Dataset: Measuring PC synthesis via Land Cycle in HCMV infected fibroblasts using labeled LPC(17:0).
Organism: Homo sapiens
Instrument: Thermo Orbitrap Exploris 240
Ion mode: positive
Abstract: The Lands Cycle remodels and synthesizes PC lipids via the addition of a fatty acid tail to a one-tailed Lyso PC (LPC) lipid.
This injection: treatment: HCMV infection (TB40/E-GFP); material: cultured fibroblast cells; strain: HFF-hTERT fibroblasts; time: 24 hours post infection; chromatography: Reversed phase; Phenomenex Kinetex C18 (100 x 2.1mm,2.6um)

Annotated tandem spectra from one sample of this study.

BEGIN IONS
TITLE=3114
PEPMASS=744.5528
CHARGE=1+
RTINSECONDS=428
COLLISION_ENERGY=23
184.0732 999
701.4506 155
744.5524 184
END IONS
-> Likely formula C41H78NO8P ([M+H]+, ion C41H79NO8P+). Likely class: Glycerophospholipids. Confidence 0.97.
Peak formulas, by exact mass: 184.0732 = C5H15NO4P+; 744.5524 = C41H79NO8P+ precursor

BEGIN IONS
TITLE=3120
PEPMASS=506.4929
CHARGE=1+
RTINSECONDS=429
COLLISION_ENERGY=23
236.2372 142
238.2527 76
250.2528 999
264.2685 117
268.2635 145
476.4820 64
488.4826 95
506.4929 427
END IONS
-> Likely formula C33H65NO3 ([M+H-H2O]+, ion C33H64NO2+). Likely class: Sphingolipids. Confidence 0.99.
Peak formulas, by exact mass: 236.2372 = C16H30N+; 238.2527 = C16H32N+; 250.2528 = C17H32N+; 264.2685 = C18H34N+; 268.2635 = C17H34NO+; 476.4820 = C32H62NO+ (loss of CH2O); 488.4826 = C33H62NO+ (loss of H2O); 506.4929 = C33H64NO2+ precursor

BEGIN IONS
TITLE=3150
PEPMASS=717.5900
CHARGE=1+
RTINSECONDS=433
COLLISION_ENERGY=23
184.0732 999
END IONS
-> Likely formula C40H81N2O6P ([M+H]+, ion C40H82N2O6P+). Likely class: Sphingolipids. Confidence 0.98.
Peak formulas, by exact mass: 184.0732 = C5H15NO4P+

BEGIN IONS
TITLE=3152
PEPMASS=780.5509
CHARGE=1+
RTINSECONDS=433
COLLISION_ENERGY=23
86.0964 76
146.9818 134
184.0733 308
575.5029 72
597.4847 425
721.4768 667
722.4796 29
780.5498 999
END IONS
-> Likely formula C42H80NO8P ([M+Na]+, ion C42H80NNaO8P+). Likely class: Glycerophospholipids. Confidence 0.96.
Peak formulas, by exact mass: 86.0964 = C5H12N+; 146.9818 = C2H5NaO4P+; 575.5029 = C37H67O4+; 721.4768 = C39H71NaO8P+ (loss of C3H9N); 780.5498 = C42H80NNaO8P+ precursor

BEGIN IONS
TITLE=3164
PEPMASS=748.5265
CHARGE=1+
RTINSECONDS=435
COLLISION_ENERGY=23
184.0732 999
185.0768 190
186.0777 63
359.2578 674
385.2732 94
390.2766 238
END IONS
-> Ion formula C43H75NO7P+; adduct and structure open. Likely class: Glycerophospholipids. Confidence 1.00.
Peak formulas, by exact mass: 184.0732 = C5H15NO4P+; 359.2578 = C23H35O3+; 385.2732 = C25H37O3+; 390.2766 = C20H41NO4P+

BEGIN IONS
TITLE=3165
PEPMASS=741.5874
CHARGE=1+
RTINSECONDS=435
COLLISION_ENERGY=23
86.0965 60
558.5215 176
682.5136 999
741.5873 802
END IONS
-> Likely formula C40H83N2O6P ([M+Na]+, ion C40H83N2NaO6P+). Confidence 0.93.
Peak formulas, by exact mass: 86.0965 = C5H12N+; 558.5215 = C35H69NNaO2+ (loss of C5H14NO4P); 682.5136 = C37H74NNaO6P+ (loss of C3H9N); 741.5873 = C40H83N2NaO6P+ precursor

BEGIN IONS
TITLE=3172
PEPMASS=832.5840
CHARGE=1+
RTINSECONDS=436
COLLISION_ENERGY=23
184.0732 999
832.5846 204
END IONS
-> Likely formula C48H82NO8P ([M+H]+, ion C48H83NO8P+). Likely class: Glycerophospholipids. Confidence 0.98.
Peak formulas, by exact mass: 184.0732 = C5H15NO4P+; 832.5846 = C48H83NO8P+ precursor

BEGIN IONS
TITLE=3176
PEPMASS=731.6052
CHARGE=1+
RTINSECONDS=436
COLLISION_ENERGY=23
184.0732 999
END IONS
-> Ion formula C41H84N2O6P+; adduct and structure open. Likely class: Sphingolipids. Confidence 1.00.
Peak formulas, by exact mass: 184.0732 = C5H15NO4P+

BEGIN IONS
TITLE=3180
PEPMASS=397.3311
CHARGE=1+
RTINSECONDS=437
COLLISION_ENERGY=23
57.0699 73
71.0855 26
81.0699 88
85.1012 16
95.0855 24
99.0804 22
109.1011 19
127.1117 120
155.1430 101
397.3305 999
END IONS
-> Ion formula C24H45O4+; adduct and structure open. Likely class: Fatty Acyls. May be an in-source fragment. Confidence 0.99.
Peak formulas, by exact mass: 57.0699 = C4H9+; 71.0855 = C5H11+; 81.0699 = C6H9+; 85.1012 = C6H13+; 95.0855 = C7H11+; 99.0804 = C6H11O+; 109.1011 = C8H13+; 127.1117 = C8H15O+; 155.1430 = C10H19O+; 397.3305 = C24H45O4+ precursor

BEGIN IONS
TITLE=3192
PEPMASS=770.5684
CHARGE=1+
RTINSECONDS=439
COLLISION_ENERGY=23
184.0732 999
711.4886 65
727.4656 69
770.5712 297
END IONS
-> Ion formula C43H81NO8P+; adduct and structure open. Likely class: Glycerophospholipids. Confidence 0.94.
Peak formulas, by exact mass: 184.0732 = C5H15NO4P+; 770.5712 = C43H81NO8P+ precursor

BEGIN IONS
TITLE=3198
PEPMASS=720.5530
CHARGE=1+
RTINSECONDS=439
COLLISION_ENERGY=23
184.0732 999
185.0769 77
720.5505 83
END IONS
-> [M+H]+ of PC 31:0, C39H78NO8P. Confidence 0.99.
Peak formulas, by exact mass: 184.0732 = C5H15NO4P+; 720.5505 = C39H79NO8P+ precursor

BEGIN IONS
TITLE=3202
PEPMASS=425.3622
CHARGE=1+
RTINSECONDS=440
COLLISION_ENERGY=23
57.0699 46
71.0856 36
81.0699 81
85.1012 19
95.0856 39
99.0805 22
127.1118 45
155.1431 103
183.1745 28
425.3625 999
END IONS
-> Ion formula C26H49O4+; adduct and structure open. May be an in-source fragment. Confidence 1.00.
Peak formulas, by exact mass: 57.0699 = C4H9+; 71.0856 = C5H11+; 81.0699 = C6H9+; 85.1012 = C6H13+; 95.0856 = C7H11+; 99.0805 = C6H11O+; 127.1118 = C8H15O+; 155.1431 = C10H19O+; 183.1745 = C12H23O+; 425.3625 = C26H49O4+ precursor

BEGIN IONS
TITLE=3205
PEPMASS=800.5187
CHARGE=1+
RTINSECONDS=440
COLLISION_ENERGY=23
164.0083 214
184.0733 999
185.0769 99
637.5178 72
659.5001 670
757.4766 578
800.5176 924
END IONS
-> Ion formula C44H76NNaO8P+; adduct and structure open. Likely class: Glycerophospholipids. Confidence 0.95.
Peak formulas, by exact mass: 164.0083 = C2H8NNaO4P+; 659.5001 = C42H68NaO4+ (loss of C2H8NO4P); 757.4766 = C42H71NaO8P+ (loss of C2H5N); 800.5176 = C44H76NNaO8P+ precursor

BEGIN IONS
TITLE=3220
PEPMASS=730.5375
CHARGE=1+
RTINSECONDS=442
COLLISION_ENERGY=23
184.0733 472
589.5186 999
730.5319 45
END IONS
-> Ion formula C40H77NO8P+; adduct and structure open. Likely class: Glycerophospholipids. Confidence 1.00.
Peak formulas, by exact mass: 184.0733 = C5H15NO4P+; 589.5186 = C38H69O4+ (loss of C2H8NO4P); 730.5319 = C40H77NO8P+ precursor

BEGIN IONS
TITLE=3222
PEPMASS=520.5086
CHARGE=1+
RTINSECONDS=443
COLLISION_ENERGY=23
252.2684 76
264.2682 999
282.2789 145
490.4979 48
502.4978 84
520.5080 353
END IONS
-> Ion formula C34H66NO2+; adduct and structure open. Likely class: Sphingolipids. Confidence 1.00.
Peak formulas, by exact mass: 252.2684 = C17H34N+; 264.2682 = C18H34N+; 282.2789 = C18H36NO+; 490.4979 = C33H64NO+ (loss of CH2O); 502.4978 = C34H64NO+ (loss of H2O); 520.5080 = C34H66NO2+ precursor

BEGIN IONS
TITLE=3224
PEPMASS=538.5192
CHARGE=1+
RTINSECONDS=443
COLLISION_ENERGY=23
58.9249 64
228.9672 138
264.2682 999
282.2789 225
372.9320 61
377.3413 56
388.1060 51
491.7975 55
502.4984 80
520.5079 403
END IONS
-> Cer 18:1;O2/16:0, C34H67NO3, [M+H]+; ceramide by its class-specific fragments.
Peak formulas, by exact mass: 264.2682 = C18H34N+; 282.2789 = C18H36NO+; 502.4984 = C34H64NO+ (loss of 2 H2O); 520.5079 = C34H66NO2+ (loss of H2O)

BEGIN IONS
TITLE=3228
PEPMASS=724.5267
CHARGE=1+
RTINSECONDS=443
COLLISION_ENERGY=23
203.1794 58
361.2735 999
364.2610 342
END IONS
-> Ion formula C41H75NO7P+; adduct and structure open. Likely class: Glycerophospholipids. Confidence 1.00.
Peak formulas, by exact mass: 203.1794 = C15H23+; 361.2735 = C23H37O3+; 364.2610 = C18H39NO4P+

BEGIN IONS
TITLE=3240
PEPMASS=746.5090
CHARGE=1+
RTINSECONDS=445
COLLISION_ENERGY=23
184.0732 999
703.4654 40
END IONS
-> Ion formula C41H74NNaO7P+; adduct and structure open. Likely class: Glycerophospholipids. This ion alone may not settle the call. Confidence 0.97.
Peak formulas, by exact mass: 703.4654 = C39H69NaO7P+ (loss of C2H5N)

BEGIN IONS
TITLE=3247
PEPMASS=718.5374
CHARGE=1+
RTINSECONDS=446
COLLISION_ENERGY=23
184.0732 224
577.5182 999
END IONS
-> Ion formula C39H77NO8P+; adduct and structure open. Likely class: Glycerophospholipids. Confidence 1.00.
Peak formulas, by exact mass: 184.0732 = C5H15NO4P+; 577.5182 = C37H69O4+ (loss of C2H8NO4P)

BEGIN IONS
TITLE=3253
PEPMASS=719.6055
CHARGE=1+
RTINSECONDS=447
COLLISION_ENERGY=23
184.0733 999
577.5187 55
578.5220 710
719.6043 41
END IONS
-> [M+H]+ of SM 35:0;O2, C40H83N2O6P. Confidence 1.00.
Peak formulas, by exact mass: 184.0733 = C5H15NO4P+; 719.6043 = C40H84N2O6P+ precursor

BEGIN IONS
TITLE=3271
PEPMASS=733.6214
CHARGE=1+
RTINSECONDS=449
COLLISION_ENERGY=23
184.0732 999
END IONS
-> Likely formula C41H85N2O6P ([M+H]+, ion C41H86N2O6P+). Likely class: Sphingolipids. Confidence 1.00.
Peak formulas, by exact mass: 184.0732 = C5H15NO4P+

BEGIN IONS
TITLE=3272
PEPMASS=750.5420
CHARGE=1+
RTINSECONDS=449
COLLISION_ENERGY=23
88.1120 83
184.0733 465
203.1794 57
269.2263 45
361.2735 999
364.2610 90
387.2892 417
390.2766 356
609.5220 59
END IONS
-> Ion formula C43H77NO7P+; adduct and structure open. Likely class: Glycerophospholipids. Confidence 0.99.
Peak formulas, by exact mass: 88.1120 = C5H14N+; 184.0733 = C5H15NO4P+; 203.1794 = C15H23+; 269.2263 = C20H29+; 361.2735 = C23H37O3+; 364.2610 = C18H39NO4P+; 387.2892 = C25H39O3+; 390.2766 = C20H41NO4P+

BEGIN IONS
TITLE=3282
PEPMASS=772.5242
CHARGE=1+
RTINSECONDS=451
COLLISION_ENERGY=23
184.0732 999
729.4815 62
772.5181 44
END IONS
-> Ion formula C43H76NNaO7P+; adduct and structure open. Likely class: Glycerophospholipids. This ion alone may not settle the call. Confidence 0.95.
Peak formulas, by exact mass: 729.4815 = C41H71NaO7P+ (loss of C2H5N); 772.5181 = C43H76NNaO7P+ precursor

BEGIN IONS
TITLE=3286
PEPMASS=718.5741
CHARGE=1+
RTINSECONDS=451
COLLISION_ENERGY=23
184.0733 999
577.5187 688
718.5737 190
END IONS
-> Likely formula C40H80NO7P ([M+H]+, ion C40H81NO7P+). Likely class: Glycerophospholipids. Confidence 0.96.
Peak formulas, by exact mass: 184.0733 = C5H15NO4P+; 577.5187 = C37H69O4+ (loss of C3H12NO3P); 718.5737 = C40H81NO7P+ precursor

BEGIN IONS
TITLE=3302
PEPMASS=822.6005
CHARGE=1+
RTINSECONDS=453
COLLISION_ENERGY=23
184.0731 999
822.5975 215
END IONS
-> Ion formula C47H85NO8P+; adduct and structure open. Likely class: Glycerophospholipids. Confidence 0.97.
Peak formulas, by exact mass: 184.0731 = C5H15NO4P+; 822.5975 = C47H85NO8P+ precursor

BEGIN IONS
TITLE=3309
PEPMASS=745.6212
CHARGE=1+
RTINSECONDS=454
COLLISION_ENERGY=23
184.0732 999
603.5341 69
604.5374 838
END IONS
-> Likely formula C42H85N2O6P ([M+H]+, ion C42H86N2O6P+). Likely class: Sphingolipids. Confidence 0.95.
Peak formulas, by exact mass: 184.0732 = C5H15NO4P+

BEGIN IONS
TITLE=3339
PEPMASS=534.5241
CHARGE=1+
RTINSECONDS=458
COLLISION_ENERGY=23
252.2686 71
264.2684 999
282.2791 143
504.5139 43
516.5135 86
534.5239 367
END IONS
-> Ion formula C35H68NO2+; adduct and structure open. Likely class: Sphingolipids. Confidence 1.00.
Peak formulas, by exact mass: 252.2686 = C17H34N+; 264.2684 = C18H34N+; 282.2791 = C18H36NO+; 504.5139 = C34H66NO+ (loss of CH2O); 516.5135 = C35H66NO+ (loss of H2O); 534.5239 = C35H68NO2+ precursor

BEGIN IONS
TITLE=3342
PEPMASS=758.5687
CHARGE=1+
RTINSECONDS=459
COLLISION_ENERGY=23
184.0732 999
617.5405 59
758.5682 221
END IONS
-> Fragments are those of a phosphatidylcholine. Mass fits PC 34:2, C42H80NO8P, as [M+H]+.
Peak formulas, by exact mass: 184.0732 = C5H15NO4P+; 758.5682 = C42H81NO8P+ precursor

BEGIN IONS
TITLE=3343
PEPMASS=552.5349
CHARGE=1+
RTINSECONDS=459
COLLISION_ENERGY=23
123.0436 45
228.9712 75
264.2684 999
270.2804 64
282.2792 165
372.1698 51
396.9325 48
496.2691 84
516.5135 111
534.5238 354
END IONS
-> Head-group and chain ions give ceramide: Cer 18:1;O2/17:0, C35H69NO3, [M+H]+. Double-bond positions are not determined.
Peak formulas, by exact mass: 123.0436 = C7H7O2+; 264.2684 = C18H34N+; 282.2792 = C18H36NO+; 516.5135 = C35H66NO+ (loss of 2 H2O); 534.5238 = C35H68NO2+ (loss of H2O)

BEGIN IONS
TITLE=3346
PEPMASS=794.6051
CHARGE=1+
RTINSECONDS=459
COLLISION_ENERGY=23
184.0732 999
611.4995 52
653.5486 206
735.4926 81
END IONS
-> ether phosphatidylcholine; PC O-38:5; C46H84NO7P; [M+H]+.
Peak formulas, by exact mass: 184.0732 = C5H15NO4P+; 611.4995 = C33H72O7P+ (loss of C13H13N)

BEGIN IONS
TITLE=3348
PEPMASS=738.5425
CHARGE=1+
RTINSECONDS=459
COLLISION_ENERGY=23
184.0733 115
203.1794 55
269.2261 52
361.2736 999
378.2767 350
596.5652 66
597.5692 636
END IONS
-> Ion formula C42H77NO7P+; adduct and structure open. Likely class: Glycerophospholipids. Confidence 1.00.
Peak formulas, by exact mass: 184.0733 = C5H15NO4P+; 203.1794 = C15H23+; 269.2261 = C20H29+; 361.2736 = C23H37O3+; 378.2767 = C19H41NO4P+

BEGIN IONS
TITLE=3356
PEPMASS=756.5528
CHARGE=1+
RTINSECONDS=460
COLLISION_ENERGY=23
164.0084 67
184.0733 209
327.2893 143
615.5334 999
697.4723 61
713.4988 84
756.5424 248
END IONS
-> Ion formula C42H79NO8P+; adduct and structure open. Likely class: Glycerophospholipids. Confidence 0.96.
Peak formulas, by exact mass: 184.0733 = C5H15NO4P+; 327.2893 = C20H39O3+; 615.5334 = C40H71O4+ (loss of C2H8NO4P)

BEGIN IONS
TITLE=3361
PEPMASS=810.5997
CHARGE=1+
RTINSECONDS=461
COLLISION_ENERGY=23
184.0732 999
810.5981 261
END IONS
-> [M+H]+ of PC 38:4, C46H84NO8P. Confidence 0.99.
Peak formulas, by exact mass: 184.0732 = C5H15NO4P+; 810.5981 = C46H85NO8P+ precursor

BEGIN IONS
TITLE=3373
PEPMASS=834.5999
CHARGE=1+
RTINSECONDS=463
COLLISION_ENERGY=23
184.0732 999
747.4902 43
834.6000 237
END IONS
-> [M+H]+ of PC 40:6, C48H84NO8P (rule-based lipid annotation). Only the total of carbons and double bonds is known.
Peak formulas, by exact mass: 184.0732 = C5H15NO4P+; 834.6000 = C48H85NO8P+ precursor

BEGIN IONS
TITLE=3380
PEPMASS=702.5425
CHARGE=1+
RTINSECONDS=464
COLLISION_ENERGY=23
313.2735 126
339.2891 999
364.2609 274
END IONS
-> Likely formula C39H76NO7P ([M+H]+, ion C39H77NO7P+). Likely class: Glycerophospholipids. Confidence 0.98.
Peak formulas, by exact mass: 313.2735 = C19H37O3+; 339.2891 = C21H39O3+; 364.2609 = C18H39NO4P+

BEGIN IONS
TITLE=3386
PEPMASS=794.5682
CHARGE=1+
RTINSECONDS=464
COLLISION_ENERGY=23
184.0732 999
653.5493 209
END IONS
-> Ion formula C45H81NO8P+; adduct and structure open. Likely class: Glycerophospholipids. Confidence 0.97.
Peak formulas, by exact mass: 184.0732 = C5H15NO4P+; 653.5493 = C43H73O4+ (loss of C2H8NO4P)

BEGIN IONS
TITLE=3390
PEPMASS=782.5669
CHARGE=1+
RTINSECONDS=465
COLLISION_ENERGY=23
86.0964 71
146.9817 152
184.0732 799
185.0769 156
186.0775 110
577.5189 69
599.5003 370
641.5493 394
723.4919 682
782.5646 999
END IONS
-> Ion formula C42H82NNaO8P+; adduct and structure open. Likely class: Glycerophospholipids. Confidence 0.97.
Peak formulas, by exact mass: 86.0964 = C5H12N+; 146.9817 = C2H5NaO4P+; 577.5189 = C37H69O4+; 599.5003 = C37H68NaO4+ (loss of C5H14NO4P); 641.5493 = C40H74NaO4+ (loss of C2H8NO4P); 723.4919 = C39H73NaO8P+ (loss of C3H9N); 782.5646 = C42H82NNaO8P+ precursor

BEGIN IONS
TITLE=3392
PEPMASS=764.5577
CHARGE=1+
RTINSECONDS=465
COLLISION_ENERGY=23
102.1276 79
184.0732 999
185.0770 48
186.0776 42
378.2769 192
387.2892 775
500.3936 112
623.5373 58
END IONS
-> Ion formula C44H79NO7P+; adduct and structure open. Likely class: Glycerophospholipids. Confidence 0.99.
Peak formulas, by exact mass: 102.1276 = C6H16N+; 184.0732 = C5H15NO4P+; 378.2769 = C19H41NO4P+; 387.2892 = C25H39O3+
